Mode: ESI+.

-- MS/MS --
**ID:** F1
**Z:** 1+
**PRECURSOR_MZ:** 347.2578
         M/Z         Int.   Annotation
     81.0701           29      C6H9+
    107.0856           27     C8H11+
    121.1013           36     C9H13+
    133.1013           20    C10H13+
    135.1169           25    C10H15+
    145.1012           22    C11H13+
    147.1169           38    C11H15+
    149.1327           33    C11H17+
    159.1170           21    C12H15+
    161.1327           44    C12H17+
    175.1483           31    C13H19+
    217.1590           24   C15H21O+
    253.1950           47 C19H25+ (loss of C3H10O3)
    255.2108          100 C19H27+ (loss of C3H8O3)
    256.2140           22
    271.2055           26 C19H27O+ (loss of C3H8O2)
    273.2209           28 C19H29O+ (loss of C3H6O2)
    283.2415           21 C21H31+ (loss of CH2O2 + H2O)
    311.2364           83 C22H31O+ (loss of 2 H2O)
    312.2398           23
    329.2474           99 C22H33O2+ (loss of H2O)
    330.2506           27
ID: Composition C22H35O3+; not identified further. Likely class: Steroids and steroid derivatives. tR 3.9 min.
Ranked candidates: CC1C(=O)OC2CC3C4CCC5CC(O)CCC5(C)C4CCC3(C)C21 as [M+H]+: 0.13; Dinordeoxycholic acid, CC(C(=O)O)C1CCC2C3CCC4CC(O)CCC4(C)C3CC(O)C12C as [M+H-H2O]+: 0.06; Bis-nor-chenodeoxycholic-acid, CC(C(=O)O)C1CCC2C3C(O)CC4CC(O)CCC4(C)C3CCC12C as [M+H-H2O]+: 0.04; not listed: 0.77

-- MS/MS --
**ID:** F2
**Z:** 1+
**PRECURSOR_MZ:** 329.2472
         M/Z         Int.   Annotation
     81.0701           52      C6H9+
     95.0856           21     C7H11+
    107.0855           25     C8H11+
    109.1013           22     C8H13+
    119.0857           20     C9H11+
    121.1013           30     C9H13+
    133.1013           25    C10H13+
    135.1168           24    C10H15+
    145.1013           22    C11H13+
    147.1170           40    C11H15+
    149.1327           21    C11H17+
    159.1171           25    C12H15+
    161.1327           47    C12H17+
    173.1327           22    C13H17+
    175.1483           32    C13H19+
    253.1950           50 C19H25+ (loss of C3H8O2)
    255.2108          100 C19H27+ (loss of C3H6O2)
    256.2141           20
    271.2056           24 C19H27O+ (loss of C3H6O)
    293.2273           22 C22H29+ (loss of 2 H2O)
    311.2366           56 C22H31O+ (loss of H2O)
    329.2473           86 C22H33O2+ (precursor)
ID: Composition C22H33O2+; not identified further. Possibly formed in the source. tR 3.9 min.

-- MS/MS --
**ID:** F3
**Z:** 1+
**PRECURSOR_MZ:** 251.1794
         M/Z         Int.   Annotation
     56.9651            1
     59.0494            2
     81.0703            2
     93.0698            2
     95.0854            2
    104.1070            3
    145.1012            2
    152.0472            2
    153.0700            1
    167.0857           18 C13H11+ (loss of C6H12)
    168.0888            2
    179.0853            2
    180.0929            2
    181.1014            6 C14H13+ (loss of C5H10)
    193.1014            2
    194.1090            2
    195.1167            2
    208.1245            6
    209.1327           72 C16H17+ (loss of C3H6)
    210.1362           13
    233.1538            1
    251.1797          100 C19H23+ (precursor)
ID: Composition C19H23+; not identified further. tR 3.9 min.

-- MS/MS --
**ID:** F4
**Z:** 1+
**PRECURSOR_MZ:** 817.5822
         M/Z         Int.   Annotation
     81.0701            9      C6H9+
     95.0856            5     C7H11+
    105.0700            5      C8H9+
    109.1013            5     C8H13+
    121.1013            5     C9H13+
    133.1013            5    C10H13+
    135.1169            6    C10H15+
    145.1012            6    C11H13+
    147.1169           10    C11H15+
    149.1325            5    C11H17+
    159.1170           21    C12H15+
    161.1326           13    C12H17+
    173.1326            9    C13H17+
    175.1482            5    C13H19+
    199.1481            6    C15H19+
    213.1639            7    C16H21+
    319.2416            6    C24H31+
    337.2524           16   C24H33O+
    355.2636          100  C24H35O2+
    356.2668           21
    373.2740           48  C24H37O3+
    374.2774           10
ID: Composition C48H81O10+; not identified further. Likely class: Steroids and steroid derivatives. tR 3.9 min.
Ranked candidates for C24H40O5 [2M+H]+: Muricholic acid, CC(CCC(=O)O)C1CCC2C3C(O)C(O)C4CC(O)CCC4(C)C3CCC12C: 0.30; not listed: 0.70

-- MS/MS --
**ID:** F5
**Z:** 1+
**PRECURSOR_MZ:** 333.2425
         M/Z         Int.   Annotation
     81.0701           40      C6H9+
     95.0856           40     C7H11+
    105.0700           35      C8H9+
    107.0856           49     C8H11+
    109.1013           42     C8H13+
    119.0856           23     C9H11+
    121.1013           29     C9H13+
    133.1013           25    C10H13+
    135.1169           26    C10H15+
    145.1013           27    C11H13+
    147.1169          100    C11H15+
    159.1171           26    C12H15+
    173.1325           22    C13H17+
    211.1483           22
    269.1900           41 C19H25O+ (loss of C2H8O2)
    287.2002           31 C19H27O2+ (loss of C2H6O)
    297.2211           52 C21H29O+ (loss of 2 H2O)
    303.2312           26 C20H31O2+ (loss of CH2O)
    315.1954           23
    315.2320           81 C21H31O2+ (loss of H2O)
    316.2355           22
    333.2427           92 C21H33O3+ (precursor)
ID: Composition C21H33O3+; not identified further. Likely class: Steroids and steroid derivatives. tR 3.9 min.

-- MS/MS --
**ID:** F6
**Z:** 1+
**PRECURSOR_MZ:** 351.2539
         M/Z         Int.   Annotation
     81.0701           25      C6H9+
     95.0856           24     C7H11+
    105.0700           27      C8H9+
    107.0856           39     C8H11+
    109.1013           33     C8H13+
    119.0856           19     C9H11+
    121.1012           20     C9H13+
    131.0856           20    C10H11+
    133.1013           22    C10H13+
    135.1169           19    C10H15+
    145.1012           21    C11H13+
    147.1169           93    C11H15+
    159.1170           23    C12H15+
    171.1170           29    C13H15+
    253.1951           35 C19H25+ (loss of C2H10O4)
    271.2054           34 C19H27O+ (loss of C2H8O3)
    297.2203           41 C21H29O+ (loss of 3 H2O)
    303.2314           25 C20H31O2+ (loss of CH4O2)
    315.2317           73 C21H31O2+ (loss of 2 H2O)
    317.2110           20 C20H29O3+ (loss of CH6O)
    333.2424          100 C21H33O3+ (loss of H2O)
    334.2457           28
ID: C21H35O4+; most likely C21H34O4 as [M+H]+. No structure assigned. Likely class: Steroids and steroid derivatives. tR 3.9 min.
Ranked candidates for C21H34O4 [M+H]+: 3alpha,20alpha,21-Trihydroxy-5beta-pregnane-11-one, CC12CC(=O)C3C(CCC4CC(O)CCC43C)C1CCC2C(O)CO: 0.30; Pregnanetriolone, CC(O)C1(O)CCC2C3CCC4CC(O)CCC4(C)C3C(=O)CC21C: 0.07; not listed: 0.63

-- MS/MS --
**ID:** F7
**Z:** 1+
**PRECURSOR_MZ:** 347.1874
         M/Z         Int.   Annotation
     81.0701            9      C6H9+
     95.0856            9     C7H11+
    107.0856           11     C8H11+
    109.1013           31     C8H13+
    121.1012           10     C9H13+
    133.0649           29     C9H9O+
    145.1015            8    C11H13+
    147.1171            8    C11H15+
    161.0599           55   C10H9O2+
    173.0962            8   C12H13O+
    179.0704           25  C10H11O3+
    201.0911           20  C13H13O2+
    219.1019           26  C13H15O3+
    255.1738           24 C18H23O+ (loss of C2H4O4)
    255.2097           11
    283.1693           33 C19H23O2+ (loss of CH2O2 + H2O)
    284.1729            8
    301.1794          100 C19H25O3+ (loss of CH2O2)
    302.1826           21
    329.1747           53 C20H25O4+ (loss of H2O)
    330.1778           14
    347.1845           92 C20H27O5+ (precursor)
ID: C20H27O5+; most likely C20H26O5 as [M+H]+. No structure assigned. tR 3.9 min.

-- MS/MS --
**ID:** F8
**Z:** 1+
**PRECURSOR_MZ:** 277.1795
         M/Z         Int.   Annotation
     81.0701            6      C6H9+
     93.0700            7      C7H9+
     95.0857            7     C7H11+
     97.0650           10     C6H9O+
    107.0857            6     C8H11+
    109.0650           23     C7H9O+
    111.0806            7    C7H11O+
    121.1013           30     C9H13+
    123.0805           43    C8H11O+
    139.1118           11    C9H15O+
    147.0806            7   C10H11O+
    149.0965            6   C10H13O+
    165.0913            7  C10H13O2+
    167.1069            6  C10H15O2+
    173.1326            8    C13H17+
    213.1641           21 C16H21+ (loss of CH2O2 + H2O)
    231.1399           10
    231.1746           55 C16H23O+ (loss of CH2O2)
    232.1779           11
    259.1328            8
    261.1486           13 C16H21O3+ (loss of CH4)
    277.1797          100 C17H25O3+ (precursor)
ID: Composition C17H25O3+; not identified further. tR 4.0 min.

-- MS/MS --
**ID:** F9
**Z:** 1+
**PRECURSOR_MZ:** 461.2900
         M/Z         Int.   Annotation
     75.0266           12
     81.0701           16      C6H9+
     95.0855           22     C7H11+
    107.0856           14     C8H11+
    109.1013           28     C8H13+
    119.0856           12     C9H11+
    121.1012           18     C9H13+
    123.1168           11     C9H15+
    133.1012           12    C10H13+
    145.1014           11    C11H13+
    147.1168           12    C11H15+
    199.1483           13    C15H19+
    211.1483           35    C16H19+
    227.1442           11   C16H19O+
    237.1639           23    C18H21+
    267.1741           25   C19H23O+
    285.1846           18  C19H25O2+
    353.2480           27  C24H33O2+
    361.2530           22   C26H33O+
    379.2636          100 C26H35O2+ (loss of CH6O4)
    380.2668           31
    461.2859           16 C27H41O6+ (precursor)
ID: Composition C27H41O6+; not identified further. tR 4.0 min.

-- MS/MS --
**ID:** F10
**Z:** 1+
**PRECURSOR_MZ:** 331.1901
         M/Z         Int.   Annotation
    133.0649           11     C9H9O+
    145.0649           15    C10H9O+
    157.1014            6    C12H13+
    159.0807           59   C11H11O+
    160.0839            6
    163.0755            7  C10H11O2+
    185.0961           11   C13H13O+
    203.1068           63  C13H15O2+
    204.1102            9
    225.1276            7   C16H17O+
    239.1433           13 C17H19O+ (loss of C3H8O3)
    251.1794           15 C19H23+ (loss of CH4O4)
    267.1741           36 C19H23O+ (loss of CH2O2 + H2O)
    268.1777            8
    269.1898           35 C19H25O+ (loss of CH2O3)
    285.1483           27 C18H21O3+ (loss of C2H6O)
    285.1842            8 C19H25O2+ (loss of CH2O2)
    297.1848            6
    313.1793          100 C20H25O3+ (loss of H2O)
    314.1827           24
    315.1954           18
    331.1902           87 C20H27O4+ (precursor)
ID: Composition C20H27O4+; not identified further. Likely class: Prenol lipids. tR 4.0 min.

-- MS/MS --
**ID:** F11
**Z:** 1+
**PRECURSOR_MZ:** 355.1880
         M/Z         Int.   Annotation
     57.0704            7      C4H9+
     81.0701            4
     95.0856            3
    107.0856            3
    119.0858            3
    121.1013            3
    145.1014            3
    147.1171            3
    159.1171            5    C12H15+
    161.1329            2
    251.1793            5    C19H23+
    269.1899           13 C19H25O+ (loss of CH3NaO3)
    270.0760           13
    271.0788            3
    280.0603            3
    298.0707           14
    299.0738            4
    315.1959            7 C20H27O3+ (loss of HNaO)
    326.1386            6
    337.1774          100 C20H26NaO3+ (loss of H2O)
    338.1807           24
    355.1883           89 C20H28NaO4+ (precursor)
ID: C20H28NaO4+; most likely C20H28O4 as [M+Na]+. No structure assigned. tR 4.0 min.

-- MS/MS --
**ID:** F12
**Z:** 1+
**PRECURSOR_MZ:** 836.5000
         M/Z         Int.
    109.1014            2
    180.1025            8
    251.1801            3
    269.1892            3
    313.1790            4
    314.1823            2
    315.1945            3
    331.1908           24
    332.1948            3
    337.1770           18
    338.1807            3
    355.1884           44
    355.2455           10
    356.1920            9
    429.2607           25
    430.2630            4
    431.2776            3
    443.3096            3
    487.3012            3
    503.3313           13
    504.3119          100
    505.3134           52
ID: Not annotated. tR 4.0 min.

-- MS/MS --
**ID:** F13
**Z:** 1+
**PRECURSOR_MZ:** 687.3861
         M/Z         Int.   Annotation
    337.1774           43 C20H26NaO3+
    338.1808            9
    355.1885          100
    355.2414            4
    356.1918           22
    357.1988            1
ID: Composition C40H56NaO8+; not identified further. tR 4.0 min.

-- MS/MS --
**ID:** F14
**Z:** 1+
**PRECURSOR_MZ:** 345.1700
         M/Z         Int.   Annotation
     81.0702            1
    107.0856            3
    145.0651            2
    155.0855            2
    157.1015            7    C12H13+
    177.0548            8   C10H9O3+
    197.0965            1
    217.0863          100  C13H13O3+
    218.0897           14
    229.0863            7  C14H13O3+
    235.1481            2
    237.1643            1
    243.1018            7  C15H15O3+
    253.1589            9 C18H21O+ (loss of C2H4O4)
    254.1622            2
    257.1536            1
    271.1695            1
    281.1534            3
    283.1695            4 C19H23O2+ (loss of CH2O3)
    299.1638           16 C19H23O3+ (loss of CH2O2)
    300.1674            4
    345.1702           47 C20H25O5+ (precursor)
ID: C20H25O5+; most likely C20H24O5 as [M+H]+. No structure assigned. tR 4.0 min.
Ranked candidates for C20H24O5 [M+H]+: CC(C(=O)O)c1ccc2c(c1)C(=O)CC1C(C)(C(=O)O)CCCC21C (in silico): 0.19; CC1(C(=O)O)CCCC2(C)C3=C(CCC12)C(=O)C1=C(CC3)C(=O)OC1: 0.05; not listed: 0.76

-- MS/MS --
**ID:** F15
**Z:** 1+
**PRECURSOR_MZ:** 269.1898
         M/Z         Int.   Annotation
     69.0704            7      C5H9+
     81.0702           11      C6H9+
     95.0857           12     C7H11+
    157.1012            6    C12H13+
    169.1008            6    C13H13+
    175.1120           15 C12H15O+ (loss of C7H10)
    181.1014           10 C14H13+ (loss of C5H12O)
    183.1171            7 C14H15+ (loss of C5H10O)
    189.1277           11 C13H17O+ (loss of C6H8)
    195.1170           72 C15H15+ (loss of C4H10O)
    196.1202           12
    209.1330           15 C16H17+ (loss of C3H8O)
    213.1279           18 C15H17O+ (loss of C4H8)
    221.1331            6 C17H17+ (loss of C2H8O)
    223.1483           15 C17H19+ (loss of C2H6O)
    223.1695            6
    227.1438            7 C16H19O+ (loss of C3H6)
    236.1563           30   C18H20+•
    237.1594            6
    251.1810           83 C19H23+ (loss of H2O)
    252.1841           20
    269.1899          100 C19H25O+ (precursor)
ID: Composition C19H25O+; not identified further. tR 4.0 min.

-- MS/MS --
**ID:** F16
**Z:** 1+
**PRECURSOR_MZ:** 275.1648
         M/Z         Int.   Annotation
     69.0702            5      C5H9+
     81.0700            6      C6H9+
     95.0857           11     C7H11+
     97.0647            5     C6H9O+
    107.0492           23     C7H7O+
    107.0856            4     C8H11+
    109.0649            4     C7H9O+
    109.1013            7     C8H13+
    121.0651            5     C8H9O+
    121.1011            5     C9H13+
    133.0651            7     C9H9O+
    147.0806           31   C10H11O+
    147.1172            4    C11H15+
    148.0839            4
    149.0962            4   C10H13O+
    159.0809            7   C11H11O+
    173.0964           10   C12H13O+
    224.1254            5
    229.1591           22 C16H21O+ (loss of CH2O2)
    230.1622            5
    257.1536            4 C17H21O2+ (loss of H2O)
    275.1642          100 C17H23O3+ (precursor)
ID: Composition C17H23O3+; not identified further. tR 4.0 min.

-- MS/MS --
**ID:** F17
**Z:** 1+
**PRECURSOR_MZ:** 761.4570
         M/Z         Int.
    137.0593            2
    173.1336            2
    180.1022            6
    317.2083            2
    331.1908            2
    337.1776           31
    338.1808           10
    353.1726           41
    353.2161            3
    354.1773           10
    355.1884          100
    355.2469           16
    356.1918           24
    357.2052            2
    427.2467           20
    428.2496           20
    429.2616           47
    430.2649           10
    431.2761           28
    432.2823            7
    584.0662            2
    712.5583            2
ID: No confident match or formula. tR 4.0 min.

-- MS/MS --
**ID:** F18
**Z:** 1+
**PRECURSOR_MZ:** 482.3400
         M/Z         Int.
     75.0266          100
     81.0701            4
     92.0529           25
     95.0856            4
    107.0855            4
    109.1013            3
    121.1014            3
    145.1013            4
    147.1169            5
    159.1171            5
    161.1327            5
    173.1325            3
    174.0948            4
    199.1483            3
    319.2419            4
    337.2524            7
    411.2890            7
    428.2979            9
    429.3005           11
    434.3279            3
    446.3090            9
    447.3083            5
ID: Unknown. tR 4.0 min.

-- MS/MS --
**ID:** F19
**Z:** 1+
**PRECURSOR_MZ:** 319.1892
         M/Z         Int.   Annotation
     81.0701           41      C6H9+
     93.0700           31      C7H9+
     95.0857           38     C7H11+
     97.1013           41     C7H13+
    107.0856           31     C8H11+
    109.1013           48     C8H13+
    121.1013           29     C9H13+
    123.1167           31     C9H15+
    133.1013           31    C10H13+
    147.1170           32    C11H15+
    149.0963           32   C10H13O+
    165.0912          100  C10H13O2+
    177.0914           34  C11H13O2+
    203.1066           90  C13H15O2+
    254.1982           37
    255.2112           47
    263.1632           35 C16H23O3+ (loss of C3H4O)
    272.2095           31
    273.2209           68
    301.1789           50 C19H25O3+ (loss of H2O)
    301.2155           47
    319.1892           50 C19H27O4+ (precursor)
ID: Composition C19H27O4+; not identified further. tR 4.1 min.

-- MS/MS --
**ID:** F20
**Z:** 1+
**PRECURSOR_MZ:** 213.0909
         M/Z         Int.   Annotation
     67.0546            3
     79.0544            3
     81.0701            4      C6H9+
     91.0543           11      C7H7+
     93.0700            3
     95.0856            2
    103.0544            6      C8H7+
    107.0493           36     C7H7O+
    108.0526            3
    109.0286            3
    119.0492            3
    121.0285            7 C7H5O2+ (loss of C7H8)
    129.0696            2
    135.0442           94 C8H7O2+ (loss of C6H6)
    136.0475            8
    143.0859            3
    149.1323            2
    157.1014            3
    167.0857            8 C13H11+ (loss of CH2O2)
    177.0704            2
    195.0809            4 C14H11O+ (loss of H2O)
    213.0914          100 C14H13O2+ (precursor)
ID: Composition C14H13O2+; not identified further. tR 4.1 min.

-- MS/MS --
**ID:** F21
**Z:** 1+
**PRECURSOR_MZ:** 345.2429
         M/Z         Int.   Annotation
     81.0701           21      C6H9+
     93.0701           13      C7H9+
     95.0856           22     C7H11+
    105.0700           15      C8H9+
    107.0856           19     C8H11+
    109.1013           15     C8H13+
    121.1013           23     C9H13+
    133.1012           17    C10H13+
    135.1168           23    C10H15+
    145.1012           12    C11H13+
    147.1169           15    C11H15+
    149.1327           13    C11H17+
    159.1171           25    C12H15+
    161.1325           13    C12H17+
    202.0839           14
    253.1951           30 C19H25+ (loss of C3H8O3)
    271.2055          100 C19H27O+ (loss of C3H6O2)
    272.2089           22
    299.2364           21 C21H31O+ (loss of CH2O2)
    309.2210           12 C22H29O+ (loss of 2 H2O)
    327.2318           42 C22H31O2+ (loss of H2O)
    345.2429           21 C22H33O3+ (precursor)
ID: Composition C22H33O3+; not identified further. tR 4.1 min.

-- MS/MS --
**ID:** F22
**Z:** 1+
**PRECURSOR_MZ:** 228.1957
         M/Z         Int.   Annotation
     55.0548           15      C4H7+
     67.0547           27      C5H7+
     69.0703           22      C5H9+
     81.0701           39      C6H9+
     83.0857           43     C6H11+
     93.0700           13      C7H9+
     95.0856          100     C7H11+
     97.0649            9     C6H9O+
     97.1013           30     C7H13+
    107.0856            9     C8H11+
    109.1013           63     C8H13+
    111.0805           12    C7H11O+
    119.0857           19     C9H11+
    133.1013           23 C10H13+ (loss of C3H13NO2)
    147.1169           15 C11H15+ (loss of C2H11NO2)
    149.1326            9 C11H17+ (loss of C2H9NO2)
    151.1484            9 C11H19+ (loss of C2H7NO2)
    175.1483           65 C13H19+ (loss of 2 H2O + NH3)
    176.1517           12
    193.1589           30 C13H21O+ (loss of H2O + NH3)
    211.1690            9 C13H23O2+ (loss of NH3)
    228.1967           15 C13H26NO2+ (precursor)
ID: Composition C13H26NO2+; not identified further. Likely class: Fatty Acyls. tR 4.1 min.

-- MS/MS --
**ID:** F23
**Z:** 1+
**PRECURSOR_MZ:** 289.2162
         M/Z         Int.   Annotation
     56.9654           28
     69.0703           29      C5H9+
     81.0701           40      C6H9+
     95.0857           56     C7H11+
    107.0854           38     C8H11+
    109.1012           54     C8H13+
    119.0857           31     C9H11+
    121.1014           57     C9H13+
    123.1172           28     C9H15+
    131.0857           30    C10H11+
    133.1014           45    C10H13+
    135.1173           36    C10H15+
    145.1015           30    C11H13+
    147.1172           34    C11H15+
    149.1330           28    C11H17+
    159.1171           36    C12H15+
    187.1484           27    C14H19+
    243.2110           74 C18H27+ (loss of CH2O2)
    253.1952           33 C19H25+ (loss of 2 H2O)
    271.1701           28
    271.2053           48 C19H27O+ (loss of H2O)
    289.2160          100 C19H29O2+ (precursor)
ID: Composition C19H29O2+; not identified further. tR 4.1 min.

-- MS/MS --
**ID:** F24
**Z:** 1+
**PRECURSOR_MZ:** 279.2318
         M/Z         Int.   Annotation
     57.0705            8      C4H9+
     67.0547           77      C5H7+
     69.0703           12      C5H9+
     81.0702          100      C6H9+
     82.0736            7
     83.0858            8     C6H11+
     93.0700           10      C7H9+
     95.0856           93     C7H11+
     96.0889            7
    107.0856           11     C8H11+
    109.1014           41     C8H13+
    121.1015           11     C9H13+
    123.1169           27     C9H15+
    131.0856            8    C10H11+
    135.1169            9    C10H15+
    137.1326           19    C10H17+
    149.0236           25
    149.1326            6    C11H17+
    151.1479            6    C11H19+
    159.1168            6
    173.1327           12
    279.2318           32 C18H31O2+ (precursor)
ID: Composition C18H31O2+; not identified further. tR 4.1 min.

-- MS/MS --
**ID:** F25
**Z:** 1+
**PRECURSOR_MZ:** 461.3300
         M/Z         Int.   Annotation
     69.0703           48      C5H9+
     75.0267           67
     81.0701           55      C6H9+
     90.0551           55
     93.0701           32      C7H9+
     95.0856           77     C7H11+
    107.0857           64     C8H11+
    109.1013          100     C8H13+
    119.0857           39     C9H11+
    121.1014           47     C9H13+
    123.1167           31     C9H15+
    133.1012           45    C10H13+
    135.1170           47    C10H15+
    145.1012           39    C11H13+
    147.1171           34    C11H15+
    149.0965           33   C10H13O+
    159.1170           53    C12H15+
    161.1326           34    C12H17+
    173.1325           32    C13H17+
    425.3103           45
    443.3201           58
    444.3192           42
ID: Composition C28H45O5+; not identified further. tR 4.1 min.

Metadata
Organism or sample type: Rattus norvegicus
Mass spectrometer: Q Exactive
Material: feces
Dataset: ONR RatStudy
Keywords: Sleep Deprivation
